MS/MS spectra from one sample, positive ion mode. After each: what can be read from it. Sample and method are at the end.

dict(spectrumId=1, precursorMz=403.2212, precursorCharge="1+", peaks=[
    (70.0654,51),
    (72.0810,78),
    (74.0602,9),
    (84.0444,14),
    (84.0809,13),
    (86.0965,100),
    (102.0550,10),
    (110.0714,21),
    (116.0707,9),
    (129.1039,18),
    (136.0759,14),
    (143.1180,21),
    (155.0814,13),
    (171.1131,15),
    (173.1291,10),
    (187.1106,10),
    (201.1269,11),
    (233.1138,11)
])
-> Ion C17H31N4O7+, likely [M+H]+ of C17H30N4O7; structure open. Confidence 0.90. Elutes at 1.5 min.
Annotated peaks: m/z 233.1138 C9H17N2O5+ loss of C8H14N2O2 | m/z 201.1269 C14H17O+ | m/z 173.1291 C8H17N2O2+ | m/z 171.1131 C8H15N2O2+ | m/z 155.0814 C7H11N2O2+ | m/z 143.1180 C7H15N2O+ | m/z 136.0759 C8H10NO+ | m/z 116.0707 C5H10NO2+ | m/z 110.0714 C5H8N3+ | m/z 102.0550 C4H8NO2+ | m/z 86.0965 C5H12N+ | m/z 84.0809 C5H10N+ | m/z 84.0444 C4H6NO+ | m/z 74.0602 C3H8NO+ | m/z 72.0810 C4H10N+ | m/z 70.0654 C4H8N+

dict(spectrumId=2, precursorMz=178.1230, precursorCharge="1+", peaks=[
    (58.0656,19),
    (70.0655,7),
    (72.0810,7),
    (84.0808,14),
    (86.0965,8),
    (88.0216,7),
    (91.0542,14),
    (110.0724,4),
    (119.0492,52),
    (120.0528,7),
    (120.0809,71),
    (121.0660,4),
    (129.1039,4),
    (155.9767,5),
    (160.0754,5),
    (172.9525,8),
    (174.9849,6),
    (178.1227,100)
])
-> The ion is C11H16NO+. Confidence 0.98. Elutes at 1.6 min.
Structure candidates for C11H16NO [M]+, most likely first: trimethyl(phenacyl)azanium, C[N+](C)(C)CC(=O)c1ccccc1 39% | something else 61%
Annotated peaks: m/z 178.1227 precursor | m/z 121.0660 C8H9O+ loss of C3H7N | m/z 120.0809 C8H10N+ loss of C3H6O | m/z 119.0492 C8H7O+ loss of C3H9N | m/z 91.0542 C7H7+ loss of C4H9NO | m/z 86.0965 C5H12N+ loss of C6H4O | m/z 84.0808 C5H10N+ loss of C6H6O | m/z 72.0810 C4H10N+ loss of C7H6O | m/z 70.0655 C4H8N+ loss of C7H8O | m/z 58.0656 C3H8N+ loss of C8H8O

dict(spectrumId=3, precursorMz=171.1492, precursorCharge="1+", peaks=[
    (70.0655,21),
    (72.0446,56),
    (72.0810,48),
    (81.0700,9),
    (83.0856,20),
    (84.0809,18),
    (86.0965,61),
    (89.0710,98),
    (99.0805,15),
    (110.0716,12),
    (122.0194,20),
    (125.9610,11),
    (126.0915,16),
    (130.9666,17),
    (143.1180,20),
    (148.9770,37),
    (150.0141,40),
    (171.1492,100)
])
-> Ion C9H19N2O+, likely [M+H]+ of C9H18N2O; structure open. Confidence 0.92. Elutes at 1.8 min.
Structure candidates for C9H18N2O [M+H]+, most likely first: 3-Cyclohexyl-1,1-dimethylurea, CN(C)C(=O)NC1CCCCC1 16% | something else 84%
Annotated peaks: m/z 171.1492 precursor | m/z 143.1180 C7H15N2O+ loss of C2H4 | m/z 126.0915 C7H12NO+ loss of C2H7N | m/z 99.0805 C6H11O+ loss of C3H8N2 | m/z 89.0710 C3H9N2O+ loss of C6H10 | m/z 86.0965 C5H12N+ loss of C4H7NO | m/z 84.0809 C5H10N+ loss of C4H9NO | m/z 83.0856 C6H11+ loss of C3H8N2O | m/z 81.0700 C6H9+ loss of C3H10N2O | m/z 72.0810 C4H10N+ loss of C5H9NO | m/z 72.0446 C3H6NO+ loss of C6H13N | m/z 70.0655 C4H8N+ loss of C5H11NO

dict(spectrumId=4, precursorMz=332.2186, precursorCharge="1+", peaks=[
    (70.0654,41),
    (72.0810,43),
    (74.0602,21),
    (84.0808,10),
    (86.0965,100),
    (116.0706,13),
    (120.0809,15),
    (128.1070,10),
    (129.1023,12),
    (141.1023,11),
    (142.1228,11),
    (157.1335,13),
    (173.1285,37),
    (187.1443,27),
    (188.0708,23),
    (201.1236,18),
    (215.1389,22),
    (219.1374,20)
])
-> Ion C15H30N3O5+, likely [M+H]+ of C15H29N3O5; structure open. Confidence 0.98. Elutes at 1.9 min.
Annotated peaks: m/z 219.1374 C14H19O2+ loss of CH11N3O3 | m/z 215.1389 C10H19N2O3+ loss of C5H11NO2 | m/z 201.1236 C9H17N2O3+ loss of C6H13NO2 | m/z 187.1443 C9H19N2O2+ loss of C6H11NO3 | m/z 173.1285 C8H17N2O2+ loss of C7H13NO3 | m/z 157.1335 C8H17N2O+ loss of C7H13NO4 | m/z 142.1228 C8H16NO+ loss of C7H14N2O4 | m/z 141.1023 C7H13N2O+ loss of C8H17NO4 | m/z 129.1023 C6H13N2O+ | m/z 128.1070 C7H14NO+ | m/z 120.0809 C8H10N+ | m/z 116.0706 C5H10NO2+ | m/z 86.0965 C5H12N+ | m/z 84.0808 C5H10N+ | m/z 74.0602 C3H8NO+ | m/z 72.0810 C4H10N+ | m/z 70.0654 C4H8N+

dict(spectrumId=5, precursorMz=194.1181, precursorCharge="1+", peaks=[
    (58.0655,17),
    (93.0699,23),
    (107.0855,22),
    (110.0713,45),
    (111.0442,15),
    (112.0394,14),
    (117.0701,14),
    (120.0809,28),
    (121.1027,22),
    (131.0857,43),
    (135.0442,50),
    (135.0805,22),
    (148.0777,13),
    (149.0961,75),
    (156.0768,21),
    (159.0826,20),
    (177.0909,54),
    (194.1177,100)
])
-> The ion is C11H16NO2+. Confidence 0.99. Elutes at 2.2 min.
Annotated peaks: m/z 194.1177 precursor | m/z 177.0909 C11H13O2+ loss of NH3 | m/z 149.0961 C10H13O+ loss of CH3NO | m/z 135.0805 C9H11O+ loss of C2H5NO | m/z 135.0442 C8H7O2+ loss of C3H9N | m/z 131.0857 C10H11+ loss of CH5NO2 | m/z 120.0809 C8H10N+ loss of C3H6O2 | m/z 117.0701 C9H9+ loss of C2H7NO2 | m/z 112.0394 C5H6NO2+ loss of C6H10 | m/z 111.0442 C6H7O2+ loss of C5H9N | m/z 107.0855 C8H11+ loss of C3H5NO2 | m/z 93.0699 C7H9+ loss of C4H7NO2 | m/z 58.0655 C3H8N+ loss of C8H8O2

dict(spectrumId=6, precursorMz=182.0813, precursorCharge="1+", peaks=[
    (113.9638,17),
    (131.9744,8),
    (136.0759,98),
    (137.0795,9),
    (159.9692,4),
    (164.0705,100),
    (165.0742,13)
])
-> Ion C9H12NO3+, likely [M+H]+ of C9H11NO3; structure open. Confidence 0.90. Elutes at 2.6 min.
Annotated peaks: m/z 164.0705 C9H10NO2+ loss of H2O | m/z 136.0759 C8H10NO+ loss of CH2O2

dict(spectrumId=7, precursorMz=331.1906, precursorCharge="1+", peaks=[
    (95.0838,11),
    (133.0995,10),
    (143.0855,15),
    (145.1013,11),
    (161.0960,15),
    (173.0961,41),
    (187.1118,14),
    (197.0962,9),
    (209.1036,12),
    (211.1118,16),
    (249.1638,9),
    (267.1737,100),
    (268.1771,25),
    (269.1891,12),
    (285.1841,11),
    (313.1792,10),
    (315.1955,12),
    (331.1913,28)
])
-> The ion is C20H27O4+. Confidence 1.00. Elutes at 2.8 min.
Annotated peaks: m/z 331.1913 precursor | m/z 313.1792 C20H25O3+ loss of H2O | m/z 285.1841 C19H25O2+ loss of CH2O2 | m/z 269.1891 C19H25O+ loss of CH2O3 | m/z 267.1737 C19H23O+ loss of CH2O2 + H2O | m/z 249.1638 C19H21+ loss of CH6O4 | m/z 211.1118 C15H15O+ loss of C5H12O3 | m/z 197.0962 C14H13O+ loss of C6H14O3 | m/z 187.1118 C13H15O+ loss of C7H12O3 | m/z 173.0961 C12H13O+ loss of C8H14O3 | m/z 161.0960 C11H13O+ loss of C9H14O3 | m/z 145.1013 C11H13+ loss of C9H14O4 | m/z 143.0855 C11H11+ loss of C9H16O4

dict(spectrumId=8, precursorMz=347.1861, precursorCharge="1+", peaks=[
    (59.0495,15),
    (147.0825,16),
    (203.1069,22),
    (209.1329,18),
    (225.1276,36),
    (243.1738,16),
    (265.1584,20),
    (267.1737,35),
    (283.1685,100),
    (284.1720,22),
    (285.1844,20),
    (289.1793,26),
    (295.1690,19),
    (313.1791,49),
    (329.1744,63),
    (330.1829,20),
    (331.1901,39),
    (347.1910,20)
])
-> Level 4: C20H27O5+. Elutes at 2.9 min.
Annotated peaks: m/z 330.1829 C20H26O4+• | m/z 329.1744 C20H25O4+ loss of H2O | m/z 289.1793 C18H25O3+ loss of C2H2O2 | m/z 285.1844 C19H25O2+ loss of CH2O3 | m/z 283.1685 C19H23O2+ loss of CH2O2 + H2O | m/z 267.1737 C19H23O+ loss of CH4O4 | m/z 265.1584 C19H21O+ loss of CH6O4 | m/z 243.1738 C17H23O+ loss of C3H4O4 | m/z 225.1276 C16H17O+ loss of C4H10O4 | m/z 209.1329 C16H17+ loss of C4H10O5 | m/z 203.1069 C13H15O2+ loss of C7H12O3 | m/z 59.0495 C3H7O+

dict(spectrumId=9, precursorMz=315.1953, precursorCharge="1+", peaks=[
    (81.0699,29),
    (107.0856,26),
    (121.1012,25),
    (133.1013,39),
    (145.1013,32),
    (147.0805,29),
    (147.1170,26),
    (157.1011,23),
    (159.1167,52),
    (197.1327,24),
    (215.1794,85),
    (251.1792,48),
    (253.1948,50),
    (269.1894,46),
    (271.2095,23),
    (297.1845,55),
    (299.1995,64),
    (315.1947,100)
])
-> The ion is C20H27O3+. Confidence 1.00. Elutes at 3.0 min.
Annotated peaks: m/z 315.1947 precursor | m/z 297.1845 C20H25O2+ loss of H2O | m/z 269.1894 C19H25O+ loss of CH2O2 | m/z 253.1948 C19H25+ loss of CH2O3 | m/z 251.1792 C19H23+ loss of CH2O2 + H2O | m/z 215.1794 C16H23+ loss of C4H4O3 | m/z 197.1327 C15H17+ loss of C5H10O3 | m/z 159.1167 C12H15+ loss of C8H12O3 | m/z 157.1011 C12H13+ loss of C8H14O3 | m/z 147.1170 C11H15+ loss of C9H12O3 | m/z 147.0805 C10H11O+ loss of C10H16O2 | m/z 145.1013 C11H13+ loss of C9H14O3 | m/z 133.1013 C10H13+ loss of C10H14O3 | m/z 121.1012 C9H13+ loss of C11H14O3 | m/z 107.0856 C8H11+ | m/z 81.0699 C6H9+

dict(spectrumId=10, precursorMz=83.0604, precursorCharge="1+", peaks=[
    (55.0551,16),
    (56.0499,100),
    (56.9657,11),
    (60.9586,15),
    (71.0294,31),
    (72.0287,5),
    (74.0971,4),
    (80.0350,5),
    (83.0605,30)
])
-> Ion C4H7N2+, likely [M+H]+ of C4H6N2; structure open. Confidence 0.95. Elutes at 3.1 min.
Structure candidates for C4H6N2 [M+H]+, most likely first: Fomepizole, Cc1cn[nH]c1 48% | 4-methylimidazole, Cc1cnc[nH]1 6% | something else 46%
Annotated peaks: m/z 83.0605 precursor | m/z 56.0499 C3H6N+ loss of HCN

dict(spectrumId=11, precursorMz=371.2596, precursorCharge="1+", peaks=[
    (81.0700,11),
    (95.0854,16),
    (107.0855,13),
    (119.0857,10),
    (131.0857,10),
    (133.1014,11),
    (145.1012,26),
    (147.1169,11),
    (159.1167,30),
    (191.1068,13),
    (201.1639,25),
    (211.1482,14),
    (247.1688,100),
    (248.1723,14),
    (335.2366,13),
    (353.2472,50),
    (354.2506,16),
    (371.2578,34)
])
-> Level 3: related to the [M+H-2H2O]+ ion of Cygnocholic acid, CC(CCC(=O)O)C1CC(O)C2C3C(O)CC4CC(O)CCC4(C)C3CCC12C, with -H2 (-2.0157 Da). That gives C24H35O3+. The scaffold is a hypothesis. Elutes at 3.1 min.
Annotated peaks: m/z 371.2578 precursor | m/z 353.2472 C24H33O2+ loss of H2O | m/z 335.2366 C24H31O+ loss of 2 H2O | m/z 247.1688 C16H23O2+ loss of C8H12O | m/z 211.1482 C16H19+ loss of C8H16O3 | m/z 201.1639 C15H21+ loss of C9H14O3 | m/z 191.1068 C12H15O2+ loss of C12H20O | m/z 159.1167 C12H15+ | m/z 147.1169 C11H15+ | m/z 145.1012 C11H13+ | m/z 133.1014 C10H13+ | m/z 131.0857 C10H11+ | m/z 119.0857 C9H11+ | m/z 107.0855 C8H11+ | m/z 95.0854 C7H11+

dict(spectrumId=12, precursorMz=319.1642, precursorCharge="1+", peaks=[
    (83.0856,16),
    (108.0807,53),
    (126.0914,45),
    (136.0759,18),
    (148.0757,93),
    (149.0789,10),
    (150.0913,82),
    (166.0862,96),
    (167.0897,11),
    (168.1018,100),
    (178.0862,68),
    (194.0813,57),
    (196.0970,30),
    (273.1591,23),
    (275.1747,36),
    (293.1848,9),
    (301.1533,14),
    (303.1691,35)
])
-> The ion is C17H23N2O4+. Confidence 0.99. Elutes at 3.2 min.
Annotated peaks: m/z 301.1533 C17H21N2O3+ loss of H2O | m/z 275.1747 C16H23N2O2+ loss of CO2 | m/z 273.1591 C16H21N2O2+ loss of CH2O2 | m/z 196.0970 C10H14NO3+ loss of C7H9NO | m/z 194.0813 C10H12NO3+ loss of C7H11NO | m/z 178.0862 C10H12NO2+ loss of C7H11NO2 | m/z 168.1018 C9H14NO2+ loss of C8H9NO2 | m/z 166.0862 C9H12NO2+ loss of C8H11NO2 | m/z 150.0913 C9H12NO+ loss of C8H11NO3 | m/z 148.0757 C9H10NO+ loss of C8H13NO3 | m/z 136.0759 C8H10NO+ loss of C9H13NO3 | m/z 126.0914 C7H12NO+ loss of C10H11NO3 | m/z 108.0807 C7H10N+ | m/z 83.0856 C6H11+

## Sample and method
Organism or sample type: Mus musculus
Mass spectrometer: Q-Exactive
Preparation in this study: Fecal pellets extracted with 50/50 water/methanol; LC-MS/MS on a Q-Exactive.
Genotype: LDLR knockout
Time: collection 3
Treatment: room air control
Dose: 4 weeks
Latitude and longitude as deposited: 32.84 N, 117.26 W
Cage: 12
Extract: 50/50 water/methanol
Material: feces
Setting: On counter
Medium: high-fat diet
Title: Mouse Fecal Metabolites
